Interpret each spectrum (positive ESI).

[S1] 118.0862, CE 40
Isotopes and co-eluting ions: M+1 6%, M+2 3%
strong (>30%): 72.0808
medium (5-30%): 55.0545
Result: Ion formula C5H12NO2+; adduct and structure open. Likely class: Carboxylic acids and derivatives. Estimated probability 1.00. Retention time: 229 s.
Annotated peaks: m/z 55.0545 C4H7+ (CH5NO2 lost); m/z 72.0808 C4H10N+ (CH2O2 lost)

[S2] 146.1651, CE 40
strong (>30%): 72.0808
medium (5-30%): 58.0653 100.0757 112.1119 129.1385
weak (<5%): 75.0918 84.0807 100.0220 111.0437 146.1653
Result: Level 2: spermidine | C7H19N3 | [M+H]+ | NCCCCNCCCN A positional isomer or stereoisomer could give the same spectrum. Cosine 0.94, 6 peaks. Retention time: 263 s.
Annotated peaks: m/z 58.0653 C3H8N+ (C4H12N2 lost); m/z 72.0808 C4H10N+ (piece *CCCCN); m/z 75.0918 C3H11N2+ (C4H9N lost); m/z 129.1385 C7H17N2+ (NH3 lost); m/z 146.1653 C7H20N3+ (precursor)

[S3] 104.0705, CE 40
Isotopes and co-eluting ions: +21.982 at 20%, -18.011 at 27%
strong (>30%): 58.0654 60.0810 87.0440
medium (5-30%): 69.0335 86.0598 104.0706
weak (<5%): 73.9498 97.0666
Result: C4H10NO2+; most likely C4H9NO2 as [M+H]+. No structure assigned. Estimated probability 0.87. Retention time: 259 s.
Annotated peaks: m/z 58.0654 C3H8N+ (CH2O2 lost); m/z 60.0810 C3H10N+ (CO2 lost); m/z 69.0335 C4H5O+ (H2O + NH3 lost); m/z 86.0598 C4H8NO+ (H2O lost); m/z 87.0440 C4H7O2+ (NH3 lost); m/z 104.0706 C4H10NO2+ (precursor)

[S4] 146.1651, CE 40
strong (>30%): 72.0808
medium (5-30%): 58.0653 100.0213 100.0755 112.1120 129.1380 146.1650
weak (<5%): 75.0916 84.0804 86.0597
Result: Level 2: spermidine | C7H19N3 | [M+H]+ | C(CCN)CNCCCN Regioisomers cannot be ruled out by MS2. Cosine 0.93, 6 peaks. Retention time: 240 s.
Annotated peaks: m/z 58.0653 C3H8N+ (C4H12N2 lost); m/z 72.0808 C4H10N+ (piece *CCCCN); m/z 75.0916 C3H11N2+ (C4H9N lost); m/z 129.1380 C7H17N2+ (NH3 lost); m/z 146.1650 C7H20N3+ (precursor)

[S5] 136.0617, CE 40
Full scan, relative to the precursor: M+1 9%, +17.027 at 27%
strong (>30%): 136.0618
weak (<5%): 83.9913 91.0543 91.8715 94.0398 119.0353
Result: Ion formula C5H6N5+; adduct and structure open. Estimated probability 1.00. Retention time: 248 s.
Annotated peaks: m/z 94.0398 C4H4N3+ (CH2N2 lost); m/z 119.0353 C5H3N4+ (NH3 lost); m/z 136.0618 C5H6N5+ (precursor)

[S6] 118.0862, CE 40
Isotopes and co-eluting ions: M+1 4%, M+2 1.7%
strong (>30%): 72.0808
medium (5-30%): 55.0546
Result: Ion formula C5H12NO2+; adduct and structure open. Likely class: Carboxylic acids and derivatives. Estimated probability 1.00. Retention time: 267 s.
Annotated peaks: m/z 55.0546 C4H7+ (CH5NO2 lost); m/z 72.0808 C4H10N+ (CH2O2 lost)

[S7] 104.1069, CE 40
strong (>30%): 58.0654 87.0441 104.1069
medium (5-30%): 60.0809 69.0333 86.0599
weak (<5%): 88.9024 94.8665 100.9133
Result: Ion formula C5H14NO+; adduct and structure open. Possibly formed in the source. Estimated probability 0.99. Retention time: 240 s.
Annotated peaks: m/z 58.0654 C3H8N+ (C2H6O lost); m/z 60.0809 C3H10N+ (C2H4O lost); m/z 104.1069 C5H14NO+ (precursor)

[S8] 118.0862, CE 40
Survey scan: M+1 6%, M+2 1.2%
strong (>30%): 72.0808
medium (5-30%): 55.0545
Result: Ion formula C5H12NO2+; adduct and structure open. Estimated probability 1.00. Retention time: 255 s.
Annotated peaks: m/z 55.0545 C4H7+ (CH5NO2 lost); m/z 72.0808 C4H10N+ (CH2O2 lost)

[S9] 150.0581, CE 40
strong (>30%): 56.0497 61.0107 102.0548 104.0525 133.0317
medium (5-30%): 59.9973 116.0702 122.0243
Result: [M+H]+, C5H11NO2S, CSCCC(N)C(=O)O, Methionine [level 2]. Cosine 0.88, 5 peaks. Retention time: 225 s.
Annotated peaks: m/z 56.0497 C3H6N+ (C2H6O2S lost); m/z 61.0107 C2H5S+ (C3H7NO2 lost); m/z 102.0548 C4H8NO2+ (CH4S lost); m/z 104.0525 C4H10NS+ (CH2O2 lost); m/z 133.0317 C5H9O2S+ (NH3 lost)

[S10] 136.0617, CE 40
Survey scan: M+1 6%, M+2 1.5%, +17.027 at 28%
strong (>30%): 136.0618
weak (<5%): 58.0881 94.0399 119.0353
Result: Ion formula C5H6N5+; adduct and structure open. Estimated probability 1.00. Retention time: 261 s.
Annotated peaks: m/z 94.0399 C4H4N3+ (CH2N2 lost); m/z 119.0353 C5H3N4+ (NH3 lost); m/z 136.0618 C5H6N5+ (precursor)

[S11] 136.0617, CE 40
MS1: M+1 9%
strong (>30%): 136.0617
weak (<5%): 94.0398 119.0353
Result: Ion formula C5H6N5+; adduct and structure open. Estimated probability 1.00. Retention time: 235 s.
Annotated peaks: m/z 94.0398 C4H4N3+ (CH2N2 lost); m/z 119.0353 C5H3N4+ (NH3 lost); m/z 136.0617 C5H6N5+ (precursor)

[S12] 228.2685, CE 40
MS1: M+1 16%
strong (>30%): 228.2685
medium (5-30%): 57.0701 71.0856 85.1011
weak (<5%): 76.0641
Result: Ion formula C15H34N+; adduct and structure open. Estimated probability 1.00. Retention time: 225 s.
Annotated peaks: m/z 57.0701 C4H9+; m/z 71.0856 C5H11+; m/z 85.1011 C6H13+; m/z 228.2685 C15H34N+ (precursor)

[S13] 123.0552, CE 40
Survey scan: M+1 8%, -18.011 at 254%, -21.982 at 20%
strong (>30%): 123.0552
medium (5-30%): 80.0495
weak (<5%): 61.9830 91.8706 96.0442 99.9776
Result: C6H7N2O+; most likely C6H6N2O as [M+H]+. No structure assigned. Estimated probability 0.93. Retention time: 244 s.
Annotated peaks: m/z 80.0495 C5H6N+ (HNCO lost); m/z 96.0442 C5H6NO+ (HCN lost); m/z 123.0552 C6H7N2O+ (precursor)
Chance of each structure for C6H6N2O [M+H]+: Nicotinamide, NC(=O)c1cccnc1 (48%); Isonicotinamide, NC(=O)c1ccncc1 (36%); not listed (16%)

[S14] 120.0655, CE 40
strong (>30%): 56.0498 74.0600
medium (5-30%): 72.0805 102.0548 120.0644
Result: C4H10NO3+; most likely C4H9NO3 as [M+H]+. No structure assigned. Estimated probability 1.00. Retention time: 225 s.
Annotated peaks: m/z 56.0498 C3H6N+ (CH2O2 + H2O lost); m/z 74.0600 C3H8NO+ (CH2O2 lost); m/z 102.0548 C4H8NO2+ (H2O lost); m/z 120.0644 C4H10NO3+ (precursor)
Chance of each structure for C4H9NO3 [M+H]+: threonine, CC(O)C(N)C(=O)O (16%); not listed (84%)

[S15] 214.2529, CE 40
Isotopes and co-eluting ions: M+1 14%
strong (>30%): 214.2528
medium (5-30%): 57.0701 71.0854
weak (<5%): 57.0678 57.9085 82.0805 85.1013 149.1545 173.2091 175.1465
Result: Ion formula C14H32N+; adduct and structure open. Likely class: Organonitrogen compounds. Estimated probability 0.98. Retention time: 237 s.
Annotated peaks: m/z 57.0701 C4H9+; m/z 71.0854 C5H11+; m/z 85.1013 C6H13+; m/z 214.2528 C14H32N+ (precursor)

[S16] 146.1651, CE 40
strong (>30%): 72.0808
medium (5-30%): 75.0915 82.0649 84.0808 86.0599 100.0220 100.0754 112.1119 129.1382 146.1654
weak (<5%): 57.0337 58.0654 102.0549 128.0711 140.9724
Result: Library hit: spermidine; C7H19N3; [M+H]+; NCCCCNCCCN. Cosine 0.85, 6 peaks. Retention time: 252 s.
Annotated peaks: m/z 58.0654 C3H8N+ (C4H12N2 lost); m/z 72.0808 C4H10N+ (piece *CCCCN); m/z 75.0915 C3H11N2+ (C4H9N lost); m/z 129.1382 C7H17N2+ (NH3 lost); m/z 146.1654 C7H20N3+ (precursor)

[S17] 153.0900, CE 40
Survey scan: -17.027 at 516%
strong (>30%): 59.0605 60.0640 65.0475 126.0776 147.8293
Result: Not annotated. Retention time: 237 s.

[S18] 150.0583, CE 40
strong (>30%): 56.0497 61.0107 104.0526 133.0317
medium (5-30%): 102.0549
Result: [M+H]+, C5H11NO2S, CSCCC(N)C(=O)O, Methionine [level 2] Stereochemistry is not determined. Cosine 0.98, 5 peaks. Retention time: 252 s.
Annotated peaks: m/z 56.0497 C3H6N+ (C2H6O2S lost); m/z 61.0107 C2H5S+ (C3H7NO2 lost); m/z 102.0549 C4H8NO2+ (CH4S lost); m/z 104.0526 C4H10NS+ (CH2O2 lost); m/z 133.0317 C5H9O2S+ (NH3 lost)

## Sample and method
Source: Homo sapiens
Acquired on: Thermo Q Exactive Plus Orbitrap
Material: tumor-infiltrating myeloid cells
Clinical group: glioblastoma
Sample metadata: chromatography: HILIC; Water''s Xbridge amide (100 x 3mm, 3.5 um); treatment: Tumor
Dataset: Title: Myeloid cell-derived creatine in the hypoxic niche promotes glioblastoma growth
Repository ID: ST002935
